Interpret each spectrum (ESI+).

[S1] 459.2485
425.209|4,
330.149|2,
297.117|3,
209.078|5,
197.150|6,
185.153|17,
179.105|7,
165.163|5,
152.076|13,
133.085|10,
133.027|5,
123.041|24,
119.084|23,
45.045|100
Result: No annotation. It comes off at 3248 s.

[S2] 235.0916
235.091|3 precursor,
189.086|14 C7H13N2O4+ (loss of CH2O2),
160.060|13 C6H10NO4+ (loss of C2H5NO2),
143.078|2,
134.044|5,
132.065|49 C5H10NO3+,
114.055|8 C5H8NO2+,
102.055|100 C4H8NO2+,
99.091|4,
95.082|4,
95.060|5,
88.038|3 C3H6NO2+,
86.061|5,
74.061|7 C3H8NO+,
60.045|24 C2H6NO+,
56.050|67 C3H6N+,
45.034|2
Result: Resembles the [M+H]+ spectrum of EDTA (O=C(O)CN(CCN(CC(=O)O)CC(=O)O)CC(=O)O, m/z 293.0979); the precursor differs by -C2H2O2. So [M+H]+ of C8H14N2O6. The formula is firmer than the structure. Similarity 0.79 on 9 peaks. It comes off at 2055 s.

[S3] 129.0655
129.066|100 precursor,
111.051|2,
102.055|4 C4H8NO2+ (loss of HCN),
96.939|2,
84.068|60,
83.061|23 C4H7N2+ (loss of CH2O2),
73.077|13 C3H9N2+ (loss of C2O2),
72.044|29 C3H6NO+ (loss of C2H3NO),
71.930|2,
71.060|4 C3H7N2+ (loss of C2H2O2),
68.050|5 C4H6N+ (loss of CH3NO2),
58.030|5,
57.057|7,
56.049|23 C3H6N+ (loss of C2H3NO2),
55.029|3 C2H3N2+ (loss of C3H6O2),
44.050|25 C2H6N+ (loss of C3H3NO2),
43.042|4,
42.034|3 C2H4N+ (loss of C3H5NO2)
Result: C5H9N2O2+; most likely C5H8N2O2 as [M+H]+. No structure assigned. Class: Carboxylic acids and derivatives. It comes off at 2056 s.
Candidates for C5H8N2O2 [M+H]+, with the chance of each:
2-(4,5-dihydroimidazol-1-yl)acetic acid, O=C(O)CN1C=NCC1 (in silico): 12%
1,2,3,6-tetrahydropyrazine-5-carboxylic acid, O=C(O)C1=NCCNC1: 5%
3-methyl-4,5-dihydroimidazole-4-carboxylic acid, CN1C=NCC1C(=O)O: 4%
1-methyl-4,5-dihydroimidazole-4-carboxylic acid, CN1C=NC(C(=O)O)C1: 4%
not listed: 75%

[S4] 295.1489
259.128|24 C11H19N2O5+ (loss of 2 H2O),
242.103|10 C11H16NO5+ (loss of 2 H2O + NH3),
216.122|8 C10H18NO4+ (loss of CH5NO3),
211.110|13,
162.077|9,
161.131|8,
160.060|18 C6H10NO4+,
144.066|11 C6H10NO3+,
134.071|22,
132.065|22 C5H10NO3+,
116.071|100 C5H10NO2+,
114.055|30 C5H8NO2+,
97.026|8,
96.042|10,
90.044|9,
70.065|81 C4H8N+,
59.050|13,
42.035|10
Result: C11H23N2O7+; most likely C11H22N2O7 as [M+H]+. No structure assigned. Class: Carboxylic acids and derivatives. It comes off at 2030 s.

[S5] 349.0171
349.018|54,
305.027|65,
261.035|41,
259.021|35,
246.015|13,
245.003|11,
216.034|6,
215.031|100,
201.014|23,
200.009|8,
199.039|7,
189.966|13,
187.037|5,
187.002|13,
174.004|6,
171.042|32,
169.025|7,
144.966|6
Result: No annotation. It comes off at 1961 s.

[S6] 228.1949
154.077|11,
149.131|10,
131.087|7,
123.078|4,
119.083|12,
111.116|11 C8H15+,
109.101|60 C8H13+,
97.099|12,
97.066|16,
96.090|3,
95.085|100 C7H11+,
91.055|4,
83.085|30 C6H11+,
81.070|73 C6H9+,
71.047|7,
69.069|24 C5H9+,
67.054|40 C5H7+,
55.055|25 C4H7+
Result: The ion is C13H26NO2+. It comes off at 3123 s.

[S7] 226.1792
209.153|28 C13H21O2+ (loss of NH3),
131.084|20,
114.090|21,
107.085|40 C8H11+,
105.070|41 C8H9+,
100.076|32 C5H10NO+,
97.066|28,
95.085|35 C7H11+,
93.069|36 C7H9+,
86.061|28 C4H8NO+,
83.085|24 C6H11+,
81.070|100 C6H9+,
80.049|26 C5H6N+,
79.054|30 C6H7+,
69.069|17 C5H9+,
67.056|36,
58.066|27 C3H8N+,
55.054|45 C4H7+
Result: The ion is C13H24NO2+. It comes off at 3265 s.

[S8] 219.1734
219.172|45 precursor,
203.137|20,
189.125|3,
163.109|11,
161.129|21,
147.116|9 C11H15+ (loss of C4H8O),
146.074|4,
121.103|9,
111.079|24 C7H11O+,
103.053|16,
93.036|12,
57.070|100 C4H9+,
55.054|15 C4H7+,
43.018|7 C2H3O+,
41.038|10 C3H5+
Result: The ion is C15H23O+. It comes off at 3271 s.
Candidates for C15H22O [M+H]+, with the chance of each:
C=C1C=C(C(C)(C)C)C(=O)C(C(C)(C)C)=C1: 8%
3,5-Di-tert-butylbenzaldehyde, CC(C)(C)c1cc(C=O)cc(C(C)(C)C)c1: 5%
not listed: 87%

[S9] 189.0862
143.082|2,
132.067|3,
130.075|4,
114.053|3,
102.055|100 C4H8NO2+ (loss of C3H5NO2),
97.076|2,
85.076|4,
84.068|3,
74.060|10 C3H8NO+,
71.060|3,
70.065|4,
60.046|3,
58.065|10 C3H8N+,
56.050|96 C3H6N+,
44.050|2
Result: C7H13N2O4+; most likely C7H12N2O4 as [M+H]+. No structure assigned. Class: Carboxylic acids and derivatives. It comes off at 2014 s.
Candidates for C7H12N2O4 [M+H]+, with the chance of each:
2-[3-(carboxymethyl)imidazolidin-1-yl]acetic acid, O=C(O)CN1CCN(CC(=O)O)C1: 15%
not listed: 85%

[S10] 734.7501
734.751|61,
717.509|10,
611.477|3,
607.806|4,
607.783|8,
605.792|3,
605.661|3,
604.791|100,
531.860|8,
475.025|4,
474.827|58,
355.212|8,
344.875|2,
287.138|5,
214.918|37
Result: No confident match or formula. It comes off at 2114 s.

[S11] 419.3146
419.316|5 precursor,
387.176|4,
309.191|2,
271.110|5,
236.149|3,
211.146|3,
167.027|6,
150.962|3,
149.022|94 C8H5O3+,
127.147|11 C9H19+,
85.101|24 C6H13+,
80.947|2,
71.086|100 C5H11+,
67.054|6,
57.070|73 C4H9+,
45.046|15,
43.055|24 C3H7+
Result: Neutral formula C26H42O4 ([M+H]+); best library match Bis(3,5,5-trimethylhexyl) phthalate, SMILES CC(CCOC(=O)c1ccccc1C(=O)OCCC(C)CC(C)(C)C)CC(C)(C)C. The isomer Diisononyl phthalate (CC(C)CCCCCCOC(=O)c1ccccc1C(=O)OCCCCCCC(C)C) fits about as well. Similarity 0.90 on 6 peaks. It comes off at 3192 s.

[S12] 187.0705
187.071|100 precursor,
169.060|1 C7H9N2O3+ (loss of H2O),
142.073|10,
131.081|1 C5H11N2O2+ (loss of C2O2),
130.050|6 C5H8NO3+ (loss of C2H3NO),
129.065|2 C5H9N2O2+ (loss of C2H2O2),
127.047|1,
113.071|1 C5H9N2O+ (loss of C2H2O3),
102.055|6 C4H8NO2+ (loss of C3H3NO2),
97.077|12 C5H9N2+ (loss of C2H2O4),
88.040|1 C3H6NO2+ (loss of C4H5NO2),
85.076|2 C4H9N2+,
83.061|8 C4H7N2+,
72.067|2,
70.065|2 C4H8N+,
58.066|1 C3H8N+,
56.050|7 C3H6N+,
44.050|3 C2H6N+
Result: The ion is C7H11N2O4+. Class: Carboxylic acids and derivatives. It comes off at 2016 s.

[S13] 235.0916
189.084|13,
171.074|2,
160.061|25 C6H10NO4+ (loss of C2H5NO2),
159.114|4,
143.081|8,
132.065|34 C5H10NO3+,
114.054|5,
104.068|3,
102.055|100 C4H8NO2+,
88.039|5 C3H6NO2+,
86.061|9,
74.059|12,
73.029|3,
60.044|2 C2H6NO+,
58.066|3,
56.050|71 C3H6N+,
44.050|7 C2H6N+
Result: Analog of EDTA (O=C(O)CN(CCN(CC(=O)O)CC(=O)O)CC(=O)O); mass difference -58.0055, -C2H2O2. Formula C8H14N2O6, [M+H]+. The link is tentative. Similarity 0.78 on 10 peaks. It comes off at 2020 s.

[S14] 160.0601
132.065|28 C5H10NO3+ (loss of CO),
114.055|26 C5H8NO2+ (loss of CH2O2),
102.055|6 C4H8NO2+ (loss of C2H2O2),
101.046|3,
88.039|18 C3H6NO2+ (loss of C3H4O2),
86.060|100 C4H8NO+ (loss of C2H2O3),
74.060|52 C3H8NO+ (loss of C3H2O3),
70.064|2,
60.045|41 C2H6NO+,
58.029|12 C2H4NO+,
56.050|89 C3H6N+,
55.042|2,
45.034|22 C2H5O+,
44.050|7 C2H6N+,
42.034|51 C2H4N+,
41.040|2
Result: The ion is C6H10NO4+. Class: Carboxylic acids and derivatives. It comes off at 2005 s.

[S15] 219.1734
219.174|76 precursor,
203.139|9,
201.141|3,
191.037|3,
177.125|4,
163.148|19 C12H19+ (loss of C3H4O),
163.111|39 C11H15O+ (loss of C4H8),
133.102|27,
122.088|13,
88.074|3,
57.070|100 C4H9+,
43.018|20 C2H3O+
Result: C15H23O+; most likely C15H22O as [M+H]+. No structure assigned. It comes off at 3236 s.
Candidates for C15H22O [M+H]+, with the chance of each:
3,5-Di-tert-butylbenzaldehyde, CC(C)(C)c1cc(C=O)cc(C(C)(C)C)c1: 13%
not listed: 87%

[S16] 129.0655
129.066|100 precursor,
102.055|2,
101.069|4,
85.075|1,
84.068|51,
83.060|12 C4H7N2+ (loss of CH2O2),
73.076|12 C3H9N2+ (loss of C2O2),
72.045|18 C3H6NO+ (loss of C2H3NO),
69.043|1,
59.032|3,
58.028|6 C2H4NO+ (loss of C3H5NO),
56.050|15 C3H6N+ (loss of C2H3NO2),
55.030|1,
44.051|10,
43.043|2
Result: C5H9N2O2+; most likely C5H8N2O2 as [M+H]+. No structure assigned. It comes off at 2018 s.
Candidates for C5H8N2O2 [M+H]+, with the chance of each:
2-(4,5-dihydroimidazol-1-yl)acetic acid, O=C(O)CN1C=NCC1 (in silico): 13%
1,2,3,6-tetrahydropyrazine-5-carboxylic acid, O=C(O)C1=NCCNC1: 5%
3-methyl-4,5-dihydroimidazole-4-carboxylic acid, CN1C=NCC1C(=O)O: 4%
1-methyl-4,5-dihydroimidazole-4-carboxylic acid, CN1C=NC(C(=O)O)C1: 4%
not listed: 74%

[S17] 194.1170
194.118|45 precursor,
135.076|6,
135.043|100 C8H7O2+ (loss of C3H9N),
107.050|13,
77.038|11 C6H5+
Result: The ion is C11H16NO2+. It comes off at 2604 s.

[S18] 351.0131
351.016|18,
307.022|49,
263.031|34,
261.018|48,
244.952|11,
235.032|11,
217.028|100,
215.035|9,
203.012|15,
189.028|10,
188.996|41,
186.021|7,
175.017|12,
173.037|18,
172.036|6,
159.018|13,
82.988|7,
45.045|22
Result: Not annotated. It comes off at 1962 s.

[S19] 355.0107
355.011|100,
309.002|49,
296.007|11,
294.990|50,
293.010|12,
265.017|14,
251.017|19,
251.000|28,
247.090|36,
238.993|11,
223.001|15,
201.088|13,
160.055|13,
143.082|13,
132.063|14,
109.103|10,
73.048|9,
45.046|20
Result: Unassigned. It comes off at 1984 s.

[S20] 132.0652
103.956|3,
102.053|3,
86.060|13 C4H8NO+ (loss of CH2O2),
74.060|42 C3H8NO+ (loss of C2H2O2),
67.935|3,
62.929|21,
60.045|22 C2H6NO+ (loss of C3H4O2),
58.066|8 C3H8N+ (loss of C2H2O3),
56.050|93 C3H6N+ (loss of C2H4O3),
45.034|100 C2H5O+ (loss of C3H5NO2),
43.018|3,
42.034|64 C2H4N+ (loss of C3H6O3)
Result: The ion is C5H10NO3+. Co-elutes with S14, which gives this ion as a fragment: possibly formed in the source. It comes off at 2008 s.

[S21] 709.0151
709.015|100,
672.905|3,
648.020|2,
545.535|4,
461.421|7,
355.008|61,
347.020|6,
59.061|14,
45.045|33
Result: Unknown. It comes off at 1932 s.

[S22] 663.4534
663.450|53 precursor,
610.565|2,
608.393|18,
607.391|100 C38H56O4P+ (loss of C4H8),
552.331|6,
551.329|59 C34H48O4P+,
550.319|4,
496.266|2,
495.266|22 C30H40O4P+,
439.199|4 C26H32O4P+,
59.051|4
Result: [M+H]+ of C42H63O4P. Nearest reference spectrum Tris(2,4-di-tert-butylphenyl)phosphate, CC(C)(C)c1ccc(OP(=O)(Oc2ccc(C(C)(C)C)cc2C(C)(C)C)Oc2ccc(C(C)(C)C)cc2C(C)(C)C)c(C(C)(C)C)c1; the fit is partial, so an isomer is as likely. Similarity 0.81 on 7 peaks. It comes off at 3137 s.

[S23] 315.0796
315.080|100 precursor,
271.088|1 C9H16N2NaO6+ (loss of CO2),
258.080|1,
257.074|11 C8H14N2NaO6+ (loss of C2H2O2),
253.064|1,
211.065|1,
207.071|1,
183.043|2,
182.042|18 C6H9NNaO4+,
167.062|1,
156.042|1,
156.021|1,
138.051|2,
136.036|1 C5H7NNaO2+,
135.086|1,
124.037|1 C4H7NNaO2+,
95.068|1,
45.045|1
Result: [M+Na]+ of C10H16N2O8: EDTA, O=C(O)CN(CCN(CC(=O)O)CC(=O)O)CC(=O)O, or an isomer much like it. It comes off at 2036 s.
Candidates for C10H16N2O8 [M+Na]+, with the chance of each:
EDTA, O=C(O)CN(CCN(CC(=O)O)CC(=O)O)CC(=O)O: 44%
not listed: 56%

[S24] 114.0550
86.060|21 C4H8NO+ (loss of CO),
59.013|15 C2H3O2+ (loss of C3H5N),
58.029|16 C2H4NO+ (loss of C3H4O),
56.050|100 C3H6N+ (loss of C2H2O2),
44.050|3,
41.039|2,
41.027|3
Result: The ion is C5H8NO2+. May be an in-source fragment. It comes off at 2011 s.

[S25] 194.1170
194.114|12,
176.102|12,
166.082|17,
135.088|3,
135.044|100 C8H7O2+ (loss of C3H9N),
69.070|18 C5H9+,
67.054|11 C5H7+,
59.075|8,
58.063|8
Result: The ion is C11H16NO2+. It comes off at 2563 s.

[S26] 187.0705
187.071|100 precursor,
142.073|10,
131.081|3 C5H11N2O2+ (loss of C2O2),
130.049|11 C5H8NO3+ (loss of C2H3NO),
129.067|1 C5H9N2O2+ (loss of C2H2O2),
113.068|1,
102.055|1 C4H8NO2+ (loss of C3H3NO2),
97.076|15 C5H9N2+ (loss of C2H2O4),
86.024|1 C3H4NO2+,
85.076|3 C4H9N2+,
84.069|4,
83.059|3,
72.046|2,
70.065|5 C4H8N+,
58.029|4 C2H4NO+,
56.050|7 C3H6N+,
44.051|6
Result: The ion is C7H11N2O4+. Class: Carboxylic acids and derivatives. It comes off at 2050 s.

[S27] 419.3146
149.023|74 C8H5O3+,
127.147|2 C9H19+,
85.101|57 C6H13+,
72.089|2,
71.086|100 C5H11+,
57.070|53 C4H9+,
43.055|14 C3H7+
Result: C26H42O4, seen as [M+H]+. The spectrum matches Bis(3,5,5-trimethylhexyl) phthalate, C(=O)(OCCC(C)CC(C)(C)C)c1ccccc1C(=O)OCCC(C)CC(C)(C)C (MSI level 2). Isomers are not excluded. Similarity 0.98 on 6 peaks. It comes off at 3125 s.

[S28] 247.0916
247.093|3 precursor,
188.078|14,
160.060|57 C6H10NO4+ (loss of C3H5NO2),
143.082|5 C6H11N2O2+,
133.069|4,
132.066|100 C5H10NO3+,
118.049|3,
116.071|5 C5H10NO2+,
114.055|31 C5H8NO2+,
111.054|3,
102.055|13 C4H8NO2+,
88.040|21 C3H6NO2+,
86.060|21 C4H8NO+,
84.045|3,
74.060|17 C3H8NO+,
60.045|10 C2H6NO+,
56.050|9 C3H6N+,
44.050|5 C2H6N+
Result: The ion is C9H15N2O6+. Class: Carboxylic acids and derivatives. It comes off at 2010 s.
Candidates, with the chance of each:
O=C(O)CN(CO)CCN(CC(=O)O)CC(=O)O as [M+H-H2O]+: 17%
C=[N+](CCN(CC(=O)O)CC(=O)O)CC(=O)O as [M]+: 6%
not listed: 77%

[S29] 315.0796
315.079|100 precursor,
257.074|10 C8H14N2NaO6+ (loss of C2H2O2),
256.067|1,
253.076|1,
239.063|1 C8H12N2NaO5+ (loss of C2H4O3),
211.070|1,
182.042|14 C6H9NNaO4+,
154.044|1,
154.010|1 C4H5NNaO4+,
138.052|1 C5H9NNaO2+,
137.106|2,
136.037|1,
124.037|1,
110.022|1,
72.081|1 C4H10N+
Result: [M+Na]+ of EDTA (C10H16N2O8); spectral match. O=C(O)CN(CCN(CC(=O)O)CC(=O)O)CC(=O)O. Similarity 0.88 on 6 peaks. It comes off at 2072 s.

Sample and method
Sample origin: Homo sapiens
Acquired on: 6545 Q-TOF LC/MS
Study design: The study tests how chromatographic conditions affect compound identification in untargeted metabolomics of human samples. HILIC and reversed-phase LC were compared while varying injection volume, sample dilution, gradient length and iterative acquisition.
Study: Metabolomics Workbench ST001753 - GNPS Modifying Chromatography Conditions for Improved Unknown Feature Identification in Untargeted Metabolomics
Keywords: GNPS
Repository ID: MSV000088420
